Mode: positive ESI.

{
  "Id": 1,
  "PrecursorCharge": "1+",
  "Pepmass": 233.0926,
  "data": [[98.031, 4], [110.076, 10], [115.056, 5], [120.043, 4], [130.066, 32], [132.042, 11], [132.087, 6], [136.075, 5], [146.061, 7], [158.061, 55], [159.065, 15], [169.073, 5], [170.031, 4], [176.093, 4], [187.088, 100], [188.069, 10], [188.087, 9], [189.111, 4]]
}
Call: Likely formula C12H12N2O3 ([M+H]+, ion C12H13N2O3+). Estimated probability 0.91. Retention 0.6 min.
Peak formulas, by exact mass: m/z 187.088 C11H11N2O+ (CH2O2 lost); m/z 158.061 C10H8NO+ (C2H5NO2 lost); m/z 146.061 C9H8NO+ (C3H5NO2 lost); m/z 136.075 C8H10NO+ (C4H3NO2 lost); m/z 130.066 C9H8N+; m/z 115.056 C9H7+
Ranked candidates for C12H12N2O3 [M+H]+: 2-oxospiro[1H-indole-3,4'-pyrrolidine]-2'-carboxylic acid, O=C(O)C1CC2(CN1)C(=O)Nc1ccccc12 (46%); O=C(O)C1CCC2Nc3ccccc3C(=O)N21 (23%); not listed (31%)

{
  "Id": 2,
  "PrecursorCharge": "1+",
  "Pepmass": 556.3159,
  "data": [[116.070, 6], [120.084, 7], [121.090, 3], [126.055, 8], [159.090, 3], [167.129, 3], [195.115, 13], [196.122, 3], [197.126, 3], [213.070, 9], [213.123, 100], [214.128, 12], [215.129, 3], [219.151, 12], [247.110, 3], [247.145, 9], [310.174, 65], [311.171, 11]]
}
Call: Likely formula C29H41N5O6 ([M+H]+, ion C29H42N5O6+). Likely class: Polypeptides. Estimated probability 0.94. Retention 2.9 min.
Peak formulas, by exact mass: m/z 311.171 C14H23N4O4+; m/z 310.174 C10H24N5O6+; m/z 247.145 C14H19N2O2+; m/z 219.151 C13H19N2O+; m/z 213.123 C10H17N2O3+; m/z 213.070 C17H9+; m/z 195.115 C10H15N2O2+; m/z 126.055 C6H8NO2+; m/z 116.070 C5H10NO2+
Ranked candidates for C29H41N5O6 [M+H]+: CC(C)C(NC(=O)C(N)Cc1ccccc1)C(=O)N1CCCC1C(=O)N1CCCC1C(=O)N1CCCC1C(=O)O (in silico) (10%); CC(C)C(N)C(=O)NC(Cc1ccccc1)C(=O)N1CCCC1C(=O)N1CCCC1C(=O)N1CCCC1C(=O)O (in silico) (4%); not listed (86%)

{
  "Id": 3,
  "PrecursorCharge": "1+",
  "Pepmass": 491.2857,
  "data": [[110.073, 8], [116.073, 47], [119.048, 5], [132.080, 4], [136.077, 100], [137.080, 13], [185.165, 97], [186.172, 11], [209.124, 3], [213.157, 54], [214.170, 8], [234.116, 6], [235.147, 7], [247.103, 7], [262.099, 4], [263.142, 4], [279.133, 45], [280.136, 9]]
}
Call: Likely formula C25H38N4O6 ([M+H]+, ion C25H39N4O6+). Estimated probability 0.97. Retention 2.9 min.
Peak formulas, by exact mass: m/z 263.142 C14H19N2O3+; m/z 247.103 C8H15N4O5+; m/z 235.147 C13H19N2O2+; m/z 185.165 C10H21N2O+; m/z 136.077 C8H10NO+; m/z 132.080 C9H10N+; m/z 116.073 C5H10NO2+
Ranked candidates for C25H38N4O6 [M+H]+: CC(C)CC(N)C(=O)NC(C(=O)NC(Cc1ccc(O)cc1)C(=O)N1CCCC1C(=O)O)C(C)C (in silico) (8%); CCC(C)C(N)C(=O)NC(C(=O)NC(Cc1ccc(O)cc1)C(=O)N1CCCC1C(=O)O)C(C)C (in silico) (3%); not listed (89%)

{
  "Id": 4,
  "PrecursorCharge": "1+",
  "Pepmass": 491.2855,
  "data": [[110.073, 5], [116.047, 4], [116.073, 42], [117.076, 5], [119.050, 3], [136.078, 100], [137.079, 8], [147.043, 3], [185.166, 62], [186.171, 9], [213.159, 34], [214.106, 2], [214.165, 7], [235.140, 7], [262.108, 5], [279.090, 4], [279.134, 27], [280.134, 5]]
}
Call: Likely formula C25H38N4O6 ([M+H]+, ion C25H39N4O6+). Likely class: Polypeptides. Estimated probability 0.98. Retention 3.0 min.
Peak formulas, by exact mass: m/z 279.090 C14H15O6+; m/z 262.108 C14H16NO4+; m/z 235.140 C8H19N4O4+; m/z 185.166 C10H21N2O+; m/z 136.078 C8H10NO+; m/z 116.073 C5H10NO2+
Ranked candidates for C25H38N4O6 [M+H]+: CC(C)CC(N)C(=O)NC(C(=O)NC(Cc1ccc(O)cc1)C(=O)N1CCCC1C(=O)O)C(C)C (in silico) (8%); CCC(C)C(N)C(=O)NC(C(=O)NC(Cc1ccc(O)cc1)C(=O)N1CCCC1C(=O)O)C(C)C (in silico) (3%); not listed (89%)

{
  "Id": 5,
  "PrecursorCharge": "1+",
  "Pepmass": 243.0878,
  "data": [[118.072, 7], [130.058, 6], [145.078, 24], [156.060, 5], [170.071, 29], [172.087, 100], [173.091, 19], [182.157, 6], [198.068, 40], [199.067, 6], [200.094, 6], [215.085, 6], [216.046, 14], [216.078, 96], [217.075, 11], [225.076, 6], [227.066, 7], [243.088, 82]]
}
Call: [M+H]+ of C12H10N4O2. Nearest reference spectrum lumichrome, Cc1cc2nc3[nH]c(=O)[nH]c(=O)c3nc2cc1C; the fit is partial, so an isomer is as likely. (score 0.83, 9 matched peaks). Retention 3.4 min.
Peak formulas, by exact mass: m/z 243.088 C12H11N4O2+ precursor; m/z 217.075 C10H9N4O2+ (C2H2 lost); m/z 216.078 C11H10N3O2+ (HCN lost); m/z 198.068 C11H8N3O+ (CH3NO lost); m/z 172.087 C10H10N3+ (C2HNO2 lost); m/z 170.071 C10H8N3+ (C2H3NO2 lost); m/z 145.078 C9H9N2+ (C3H2N2O2 lost)

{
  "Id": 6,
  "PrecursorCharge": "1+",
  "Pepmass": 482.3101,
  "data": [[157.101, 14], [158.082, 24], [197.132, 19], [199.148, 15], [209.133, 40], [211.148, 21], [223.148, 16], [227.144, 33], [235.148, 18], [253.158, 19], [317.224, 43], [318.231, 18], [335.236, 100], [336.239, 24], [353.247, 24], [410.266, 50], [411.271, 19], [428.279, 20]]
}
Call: Likely formula C26H43NO7 ([M+H]+, ion C26H44NO7+). Estimated probability 0.97. Retention 3.8 min.
Peak formulas, by exact mass: m/z 353.247 C24H33O2+; m/z 335.236 C24H31O+; m/z 318.231 C16H32NO5+; m/z 253.158 C18H21O+; m/z 235.148 C18H19+; m/z 227.144 C16H19O+; m/z 223.148 C17H19+; m/z 211.148 C16H19+; m/z 209.133 C16H17+; m/z 199.148 C15H19+; m/z 197.132 C15H17+; m/z 158.082 C7H12NO3+; m/z 157.101 C12H13+
Ranked candidates for C26H43NO7 [M+H]+: CC(CCC(=O)NCC(=O)O)C1CCC2C3C(O)CC4C(O)C(O)CCC4(C)C3CC(O)C12C (6%); CC(CCC(=O)NCC(=O)O)C1CCC2C3C(O)C(O)C4CC(O)CCC4(C)C3CC(O)C12C (in silico) (5%); CC(CCC(=O)NCC(=O)O)C1CCC2C3C(O)CC4CC(O)CC(O)C4(C)C3CC(O)C12C (in silico) (3%); not listed (86%)

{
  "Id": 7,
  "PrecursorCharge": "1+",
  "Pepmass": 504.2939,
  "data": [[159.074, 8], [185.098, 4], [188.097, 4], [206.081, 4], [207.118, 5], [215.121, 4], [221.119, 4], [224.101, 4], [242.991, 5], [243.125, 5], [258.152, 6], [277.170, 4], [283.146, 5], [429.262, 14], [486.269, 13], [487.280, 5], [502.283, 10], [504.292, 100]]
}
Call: Likely formula C26H43NO7 ([M+Na]+, ion C26H43NNaO7+). Another ion of the same compound would help confirm this. Estimated probability 0.92. Retention 3.8 min.
Peak formulas, by exact mass: m/z 504.292 C26H43NNaO7+ precursor; m/z 429.262 C24H38NaO5+ (C2H5NO2 lost); m/z 258.152 C16H20NO2+; m/z 243.125 C12H19O5+; m/z 221.119 C13H17O3+; m/z 207.118 C16H15+; m/z 185.098 C13H13O+

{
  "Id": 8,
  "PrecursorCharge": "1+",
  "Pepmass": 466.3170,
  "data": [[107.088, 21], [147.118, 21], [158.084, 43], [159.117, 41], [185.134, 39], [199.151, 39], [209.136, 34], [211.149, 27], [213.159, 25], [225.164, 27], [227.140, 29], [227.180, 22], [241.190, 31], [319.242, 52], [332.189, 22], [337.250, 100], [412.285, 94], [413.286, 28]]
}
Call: Composition C26H44NO6+; not identified further. Estimated probability 1.00. Retention 4.2 min.
Peak formulas, by exact mass: m/z 412.285 C26H38NO3+ (3 H2O lost); m/z 319.242 C24H31+; m/z 227.180 C17H23+; m/z 225.164 C17H21+; m/z 211.149 C16H19+; m/z 199.151 C15H19+; m/z 185.134 C14H17+; m/z 159.117 C12H15+; m/z 147.118 C11H15+

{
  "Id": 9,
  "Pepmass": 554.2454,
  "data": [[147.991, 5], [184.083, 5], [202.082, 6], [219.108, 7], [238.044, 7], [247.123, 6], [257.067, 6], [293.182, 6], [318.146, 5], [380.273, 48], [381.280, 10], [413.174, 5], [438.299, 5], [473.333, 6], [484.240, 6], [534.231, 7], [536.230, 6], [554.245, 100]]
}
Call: No confident match or formula. Retention 4.4 min.

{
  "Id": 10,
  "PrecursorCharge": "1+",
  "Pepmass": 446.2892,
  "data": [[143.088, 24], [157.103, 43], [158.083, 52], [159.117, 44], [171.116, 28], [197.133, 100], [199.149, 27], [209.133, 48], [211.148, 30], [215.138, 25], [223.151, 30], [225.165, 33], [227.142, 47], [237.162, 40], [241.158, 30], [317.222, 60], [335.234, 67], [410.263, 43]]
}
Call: Composition C26H40NO5+; not identified further. Likely class: Steroids and steroid derivatives. Estimated probability 0.99. Retention 4.5 min.
Peak formulas, by exact mass: m/z 241.158 C17H21O+; m/z 225.165 C17H21+; m/z 223.151 C17H19+; m/z 211.148 C16H19+; m/z 209.133 C16H17+; m/z 199.149 C15H19+; m/z 197.133 C15H17+; m/z 159.117 C12H15+; m/z 158.083 C7H12NO3+; m/z 157.103 C12H13+; m/z 143.088 C11H11+

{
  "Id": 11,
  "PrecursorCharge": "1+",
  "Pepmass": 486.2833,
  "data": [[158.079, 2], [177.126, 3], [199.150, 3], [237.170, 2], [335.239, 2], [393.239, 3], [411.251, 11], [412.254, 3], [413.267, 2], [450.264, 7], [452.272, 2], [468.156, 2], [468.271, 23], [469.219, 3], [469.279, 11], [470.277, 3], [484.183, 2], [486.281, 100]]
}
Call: Likely formula C26H41NO6 ([M+Na]+, ion C26H41NNaO6+). Estimated probability 0.91. Retention 4.5 min.
Peak formulas, by exact mass: m/z 486.281 C26H41NNaO6+ precursor; m/z 468.271 C26H39NNaO5+ (H2O lost); m/z 411.251 C24H36NaO4+ (C2H5NO2 lost); m/z 393.239 C24H34NaO3+ (C2H7NO3 lost); m/z 237.170 C11H25O5+; m/z 199.150 C15H19+; m/z 177.126 C10H18NaO+; m/z 158.079 C5H13NNaO3+
Ranked candidates for C26H41NO6 [M+Na]+: 7-oxo-glycodeoxycholate, CC(CCC(=O)NCC(=O)O)C1CCC2C3C(=O)CC4CC(O)CCC4(C)C3CC(O)C12C (36%); not listed (64%)

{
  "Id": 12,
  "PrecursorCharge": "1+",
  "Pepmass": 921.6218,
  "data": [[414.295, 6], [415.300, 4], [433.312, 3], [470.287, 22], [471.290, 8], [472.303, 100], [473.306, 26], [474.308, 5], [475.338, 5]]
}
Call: Composition C52H86N2NaO10+; not identified further. Estimated probability 0.99. Retention 5.1 min.

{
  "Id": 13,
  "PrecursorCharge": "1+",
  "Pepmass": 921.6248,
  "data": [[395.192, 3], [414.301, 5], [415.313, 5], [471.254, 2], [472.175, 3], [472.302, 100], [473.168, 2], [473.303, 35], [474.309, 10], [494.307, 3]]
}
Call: Composition C52H86N2NaO10+; not identified further. Estimated probability 0.99. Retention 5.2 min.
Ranked candidates for C26H43NO5 [2M+Na]+: Glycoursodeoxycholic acid, CC(CCC(=O)NCC(=O)O)C1CCC2C3C(O)CC4CC(O)CCC4(C)C3CCC12C (30%); glycodeoxycholic acid, CC(CCC(=O)NCC(=O)O)C1CCC2C3CCC4CC(O)CCC4(C)C3CC(O)C12C (11%); Glycohyodeoxycholic acid, CC(CCC(=O)NCC(=O)O)C1CCC2C3CC(O)C4CC(O)CCC4(C)C3CCC12C (4%); not listed (55%)

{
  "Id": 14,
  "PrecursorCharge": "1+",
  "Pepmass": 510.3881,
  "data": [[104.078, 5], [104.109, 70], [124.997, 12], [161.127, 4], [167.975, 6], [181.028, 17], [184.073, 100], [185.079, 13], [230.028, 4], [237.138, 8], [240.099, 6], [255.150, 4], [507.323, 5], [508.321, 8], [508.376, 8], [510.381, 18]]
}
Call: [M+H]+ of C26H56NO6P. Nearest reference: LPC O-18:0; the fit is partial. The spectrum gives chain length, not branching or attachment site. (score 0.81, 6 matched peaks). Retention 6.6 min.
Peak formulas, by exact mass: m/z 240.099 C8H19NO5P+; m/z 184.073 C5H15NO4P+; m/z 104.109 C5H14NO+

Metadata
Source given for the study: animalia
Instrument: maXis
Preparation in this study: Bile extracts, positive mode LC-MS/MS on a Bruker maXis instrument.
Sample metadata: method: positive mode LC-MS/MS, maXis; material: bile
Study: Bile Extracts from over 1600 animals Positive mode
Keywords: Bile Acids, Animals, Bile Salts
